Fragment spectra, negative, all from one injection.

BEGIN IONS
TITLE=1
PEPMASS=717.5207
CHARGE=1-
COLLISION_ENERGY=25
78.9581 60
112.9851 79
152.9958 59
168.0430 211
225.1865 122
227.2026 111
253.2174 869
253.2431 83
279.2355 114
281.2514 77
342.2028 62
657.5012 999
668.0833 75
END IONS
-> [M+HCOO]- of SM 32:2;O2, C37H73N2O6P. Elutes at 6.7 min.
Fragment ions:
  m/z 152.9958 C3H6O5P-
  m/z 168.0430 C4H11NO4P-
  m/z 225.1865 C14H25O2-
  m/z 227.2026 C14H27O2-
  m/z 253.2174 C16H29O2-
  m/z 657.5012 C36H70N2O6P- loss of C2H4O2

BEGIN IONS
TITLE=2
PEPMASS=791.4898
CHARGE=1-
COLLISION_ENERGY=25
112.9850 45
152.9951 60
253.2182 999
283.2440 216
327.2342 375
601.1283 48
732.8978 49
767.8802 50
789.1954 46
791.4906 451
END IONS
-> Fragments are those of a phosphatidylglycerol (or its isomer BMP). Mass fits PG 16:1_22:6, C44H73O10P, as [M-H]-. Chain lengths come from the fragments; sn-positions and double-bond positions are open. Elutes at 6.5 min.
Fragment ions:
  m/z 253.2182 C16H29O2-
  m/z 283.2440 C21H31-
  m/z 327.2342 C22H31O2-
  m/z 791.4906 C44H72O10P- (precursor)

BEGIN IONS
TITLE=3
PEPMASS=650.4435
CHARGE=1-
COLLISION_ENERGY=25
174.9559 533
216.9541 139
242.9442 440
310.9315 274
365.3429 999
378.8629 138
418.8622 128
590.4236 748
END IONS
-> LPC 24:1, C32H64NO7P, [M+HCOO]-; lysophosphatidylcholine by its class-specific fragments. Elutes at 6.1 min.
Fragment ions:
  m/z 365.3429 C24H45O2-

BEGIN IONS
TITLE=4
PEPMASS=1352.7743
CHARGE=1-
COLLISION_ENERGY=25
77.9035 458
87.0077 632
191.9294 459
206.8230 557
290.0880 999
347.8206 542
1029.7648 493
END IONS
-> Unassigned. Elutes at 6.6 min.

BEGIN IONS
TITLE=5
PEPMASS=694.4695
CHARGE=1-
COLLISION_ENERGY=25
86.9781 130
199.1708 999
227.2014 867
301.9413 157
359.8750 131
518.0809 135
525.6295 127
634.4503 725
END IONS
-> Head-group and chain ions give phosphatidylcholine: PC 12:0_14:0, C34H68NO8P, [M+HCOO]-. Elutes at 6.4 min.
Fragment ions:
  m/z 199.1708 C12H23O2-
  m/z 227.2014 C14H27O2-

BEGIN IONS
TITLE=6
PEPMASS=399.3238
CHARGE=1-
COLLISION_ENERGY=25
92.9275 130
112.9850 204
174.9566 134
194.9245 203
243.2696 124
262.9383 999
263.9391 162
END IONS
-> Unknown. Elutes at 6.2 min.

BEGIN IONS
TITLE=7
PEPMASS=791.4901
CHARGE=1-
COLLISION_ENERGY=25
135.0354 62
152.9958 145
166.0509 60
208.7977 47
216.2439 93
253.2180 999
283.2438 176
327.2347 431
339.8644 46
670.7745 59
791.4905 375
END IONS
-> phosphatidylglycerol (or its isomer BMP); PG 16:1_22:6; C44H73O10P; [M-H]-. Double-bond positions are not determined. Elutes at 6.4 min.
Fragment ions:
  m/z 152.9958 C3H6O5P-
  m/z 253.2180 C16H29O2-
  m/z 283.2438 C21H31-
  m/z 327.2347 C22H31O2-
  m/z 791.4905 C44H72O10P- (precursor)

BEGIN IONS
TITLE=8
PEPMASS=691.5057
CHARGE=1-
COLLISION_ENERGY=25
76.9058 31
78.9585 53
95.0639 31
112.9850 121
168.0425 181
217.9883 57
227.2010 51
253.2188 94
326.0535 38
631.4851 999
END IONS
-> Level 3: SM 30:1;O2 | C35H71N2O6P | [M+HCOO]-. Only the total of carbons and double bonds is known. Elutes at 6.2 min.
Fragment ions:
  m/z 78.9585 O3P-
  m/z 168.0425 C8H8O4-•
  m/z 253.2188 C16H29O2-
  m/z 631.4851 C34H68N2O6P- loss of C2H4O2

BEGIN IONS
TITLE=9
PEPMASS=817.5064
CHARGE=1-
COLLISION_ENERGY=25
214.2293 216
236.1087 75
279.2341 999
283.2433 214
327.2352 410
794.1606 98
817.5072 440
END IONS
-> Ion formula C46H74O10P-; adduct and structure open. Likely class: Glycerophospholipids. Elutes at 7.0 min.
Fragment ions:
  m/z 279.2341 C18H31O2-
  m/z 283.2433 C21H31-
  m/z 817.5072 C46H74O10P- (precursor)

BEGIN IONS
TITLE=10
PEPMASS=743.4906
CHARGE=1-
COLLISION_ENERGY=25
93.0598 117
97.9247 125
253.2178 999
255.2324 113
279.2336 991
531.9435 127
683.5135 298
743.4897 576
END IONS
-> Ion formula probably C40H72O10P-. Elutes at 7.1 min.
Fragment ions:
  m/z 253.2178 C16H29O2-
  m/z 279.2336 C18H31O2-
  m/z 743.4897 C40H72O10P- (precursor)

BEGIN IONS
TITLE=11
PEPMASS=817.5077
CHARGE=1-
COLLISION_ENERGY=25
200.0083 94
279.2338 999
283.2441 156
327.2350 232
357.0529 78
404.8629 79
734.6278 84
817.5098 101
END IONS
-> Likely formula C46H75O10P ([M-H]-, ion C46H74O10P-). Likely class: Glycerophospholipids. Elutes at 6.7 min.
Fragment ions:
  m/z 279.2338 C18H31O2-
  m/z 283.2441 C21H31-
  m/z 817.5098 C46H74O10P- (precursor)

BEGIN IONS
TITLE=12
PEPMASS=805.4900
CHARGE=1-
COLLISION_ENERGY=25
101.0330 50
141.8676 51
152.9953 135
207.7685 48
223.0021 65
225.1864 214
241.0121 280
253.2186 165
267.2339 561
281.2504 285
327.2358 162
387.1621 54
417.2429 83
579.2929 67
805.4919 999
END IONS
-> Fragments are those of a phosphatidylinositol. Mass fits PI 32:2, C41H75O13P, as [M-H]-. Sum composition; the individual chains are not resolved. Elutes at 7.0 min.
Fragment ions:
  m/z 152.9953 C3H6O5P-
  m/z 223.0021 C6H8O7P-
  m/z 225.1864 C14H25O2-
  m/z 241.0121 C6H10O8P-
  m/z 253.2186 C16H29O2-
  m/z 267.2339 C17H31O2-
  m/z 281.2504 C18H33O2-
  m/z 387.1621 C25H23O4-
  m/z 417.2429 C21H38O6P-
  m/z 805.4919 C41H74O13P- (precursor)

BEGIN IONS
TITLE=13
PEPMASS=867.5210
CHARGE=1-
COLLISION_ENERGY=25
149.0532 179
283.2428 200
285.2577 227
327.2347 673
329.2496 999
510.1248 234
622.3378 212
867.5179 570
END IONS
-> Likely formula C50H77O10P ([M-H]-, ion C50H76O10P-). Likely class: Glycerophospholipids. Elutes at 7.0 min.
Fragment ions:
  m/z 327.2347 C22H31O2-
  m/z 329.2496 C22H33O2-
  m/z 867.5179 C50H76O10P- (precursor)

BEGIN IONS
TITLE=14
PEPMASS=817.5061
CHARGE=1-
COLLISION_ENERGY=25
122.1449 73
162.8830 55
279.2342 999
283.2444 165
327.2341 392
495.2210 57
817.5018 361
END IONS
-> Likely formula C46H75O10P ([M-H]-, ion C46H74O10P-). Likely class: Glycerophospholipids. Elutes at 6.8 min.
Fragment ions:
  m/z 279.2342 C18H31O2-
  m/z 283.2444 C21H31-
  m/z 327.2341 C22H31O2-
  m/z 817.5018 C46H74O10P- (precursor)

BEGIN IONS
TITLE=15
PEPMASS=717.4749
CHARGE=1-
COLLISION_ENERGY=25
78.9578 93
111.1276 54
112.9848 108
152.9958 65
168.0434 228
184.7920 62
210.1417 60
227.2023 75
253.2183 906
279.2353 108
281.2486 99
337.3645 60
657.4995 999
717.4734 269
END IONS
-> PG 16:1_16:1, C38H71O10P, [M-H]-; phosphatidylglycerol (or its isomer BMP) by its class-specific fragments. Chain lengths come from the fragments; sn-positions and double-bond positions are open. Elutes at 6.7 min.
Fragment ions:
  m/z 152.9958 C3H6O5P-
  m/z 168.0434 C8H8O4-•
  m/z 227.2023 C14H27O2-
  m/z 253.2183 C16H29O2-
  m/z 281.2486 C18H33O2-
  m/z 717.4734 C38H70O10P- (precursor)

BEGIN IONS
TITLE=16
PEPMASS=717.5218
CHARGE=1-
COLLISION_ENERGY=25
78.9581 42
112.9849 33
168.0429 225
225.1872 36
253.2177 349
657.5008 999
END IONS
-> sphingomyelin; SM 32:2;O2; C37H73N2O6P; [M+HCOO]-. Only the total of carbons and double bonds is known. Elutes at 6.6 min.
Fragment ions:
  m/z 168.0429 C4H11NO4P-
  m/z 253.2177 C16H29O2-
  m/z 657.5008 C36H70N2O6P- loss of C2H4O2

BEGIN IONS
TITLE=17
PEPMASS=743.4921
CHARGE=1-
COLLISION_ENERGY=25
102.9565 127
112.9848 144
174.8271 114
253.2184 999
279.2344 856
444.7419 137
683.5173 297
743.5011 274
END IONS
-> Ion formula probably C40H72O10P-. Elutes at 6.9 min.
Fragment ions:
  m/z 253.2184 C16H29O2-
  m/z 279.2344 C18H31O2-

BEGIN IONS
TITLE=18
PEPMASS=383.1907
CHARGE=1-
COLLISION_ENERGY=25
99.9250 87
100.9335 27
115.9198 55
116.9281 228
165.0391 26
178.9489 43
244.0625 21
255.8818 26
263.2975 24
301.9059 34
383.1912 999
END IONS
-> Unassigned. Elutes at 6.3 min.

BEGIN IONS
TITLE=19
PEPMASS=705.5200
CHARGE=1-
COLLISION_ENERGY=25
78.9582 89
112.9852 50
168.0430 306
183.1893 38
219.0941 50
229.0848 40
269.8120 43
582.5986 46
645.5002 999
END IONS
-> [M+HCOO]- of SM 31:1;O2, C36H73N2O6P (rule-based lipid annotation). Elutes at 7.2 min.
Fragment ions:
  m/z 168.0430 C4H11NO4P-
  m/z 219.0941 C15H11N2-
  m/z 229.0848 C7H18O6P-
  m/z 645.5002 C35H70N2O6P- loss of C2H4O2

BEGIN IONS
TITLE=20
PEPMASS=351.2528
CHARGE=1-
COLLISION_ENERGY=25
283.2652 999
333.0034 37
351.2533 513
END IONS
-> Ion formula C19H36NaO4-; adduct and structure open. Another ion of the same compound would help confirm this. Elutes at 6.4 min.
Fragment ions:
  m/z 283.2652 C18H35O2- loss of CHNaO2
  m/z 351.2533 C19H36NaO4- (precursor)

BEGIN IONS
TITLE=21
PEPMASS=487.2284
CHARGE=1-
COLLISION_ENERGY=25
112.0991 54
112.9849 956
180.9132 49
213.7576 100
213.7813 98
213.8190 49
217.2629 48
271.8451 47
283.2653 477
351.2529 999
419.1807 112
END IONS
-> Unknown. Elutes at 6.3 min.

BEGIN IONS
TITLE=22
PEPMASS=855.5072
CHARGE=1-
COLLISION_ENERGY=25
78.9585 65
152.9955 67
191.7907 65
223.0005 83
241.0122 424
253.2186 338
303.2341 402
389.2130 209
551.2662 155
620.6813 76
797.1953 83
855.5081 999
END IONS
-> Fragments are those of a phosphatidylinositol. Mass fits PI 16:1_20:4, C45H77O13P, as [M-H]-. Elutes at 7.0 min.
Fragment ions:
  m/z 78.9585 O3P-
  m/z 152.9955 C3H6O5P-
  m/z 241.0122 C6H10O8P-
  m/z 253.2186 C16H29O2-
  m/z 303.2341 C20H31O2-
  m/z 389.2130 C26H29O3-
  m/z 855.5081 C45H76O13P- (precursor)

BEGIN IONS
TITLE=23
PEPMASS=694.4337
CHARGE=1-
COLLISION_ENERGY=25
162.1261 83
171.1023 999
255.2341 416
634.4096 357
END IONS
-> [M+HCOO]- of PC 25:1;O, C33H64NO9P. Elutes at 7.2 min.
Fragment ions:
  m/z 171.1023 C9H15O3-
  m/z 255.2341 C16H31O2-
  m/z 634.4096 C32H61NO9P- loss of C2H4O2

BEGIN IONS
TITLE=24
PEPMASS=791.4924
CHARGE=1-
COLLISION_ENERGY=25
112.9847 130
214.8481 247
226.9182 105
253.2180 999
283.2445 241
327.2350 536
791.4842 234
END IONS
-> Likely formula C44H73O10P ([M-H]-, ion C44H72O10P-). Elutes at 6.2 min.
Fragment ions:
  m/z 253.2180 C16H29O2-
  m/z 283.2445 C21H31-
  m/z 791.4842 C44H72O10P- (precursor)

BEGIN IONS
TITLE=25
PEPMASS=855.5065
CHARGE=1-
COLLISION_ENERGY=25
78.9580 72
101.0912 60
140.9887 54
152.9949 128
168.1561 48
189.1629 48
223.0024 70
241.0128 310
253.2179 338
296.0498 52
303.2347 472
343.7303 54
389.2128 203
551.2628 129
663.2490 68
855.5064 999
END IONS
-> Lipid: PI 16:1_20:4 (C45H77O13P, [M-H]-). Elutes at 7.1 min.
Fragment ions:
  m/z 223.0024 C6H8O7P-
  m/z 241.0128 C6H10O8P-
  m/z 253.2179 C16H29O2-
  m/z 303.2347 C20H31O2-
  m/z 389.2128 C26H29O3-
  m/z 551.2628 C25H44O11P-
  m/z 855.5064 C45H76O13P- (precursor)

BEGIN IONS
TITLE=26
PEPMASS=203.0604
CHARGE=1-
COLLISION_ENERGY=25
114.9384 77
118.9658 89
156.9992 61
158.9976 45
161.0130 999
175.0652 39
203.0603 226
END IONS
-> Not annotated. Elutes at 7.1 min.

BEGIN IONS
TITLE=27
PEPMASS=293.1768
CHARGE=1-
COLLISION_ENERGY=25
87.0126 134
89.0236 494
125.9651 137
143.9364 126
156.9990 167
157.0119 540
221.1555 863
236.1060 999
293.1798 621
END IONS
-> No confident match or formula. Elutes at 6.4 min.

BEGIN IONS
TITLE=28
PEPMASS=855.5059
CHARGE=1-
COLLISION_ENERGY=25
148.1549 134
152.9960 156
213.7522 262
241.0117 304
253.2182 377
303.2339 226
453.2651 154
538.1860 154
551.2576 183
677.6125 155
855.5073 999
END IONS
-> phosphatidylinositol; PI 16:1_20:4; C45H77O13P; [M-H]-. Chain lengths come from the fragments; sn-positions and double-bond positions are open. Elutes at 7.2 min.
Fragment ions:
  m/z 152.9960 C3H6O5P-
  m/z 241.0117 C6H10O8P-
  m/z 253.2182 C16H29O2-
  m/z 303.2339 C20H31O2-
  m/z 453.2651 C28H37O5-
  m/z 855.5073 C45H76O13P- (precursor)

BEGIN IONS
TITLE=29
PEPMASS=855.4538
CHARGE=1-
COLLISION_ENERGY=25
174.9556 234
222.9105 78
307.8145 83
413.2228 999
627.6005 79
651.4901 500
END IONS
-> No annotation. Elutes at 6.3 min.

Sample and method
Sample origin: Homo sapiens
MS platform: ABI Sciex 6600 TripleTOF
Preparation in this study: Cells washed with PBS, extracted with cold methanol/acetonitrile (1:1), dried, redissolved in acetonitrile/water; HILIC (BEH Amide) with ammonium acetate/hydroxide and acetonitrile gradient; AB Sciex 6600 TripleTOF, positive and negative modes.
Genotype: circLARP2 knockout
Material: Cultured cells
Strain: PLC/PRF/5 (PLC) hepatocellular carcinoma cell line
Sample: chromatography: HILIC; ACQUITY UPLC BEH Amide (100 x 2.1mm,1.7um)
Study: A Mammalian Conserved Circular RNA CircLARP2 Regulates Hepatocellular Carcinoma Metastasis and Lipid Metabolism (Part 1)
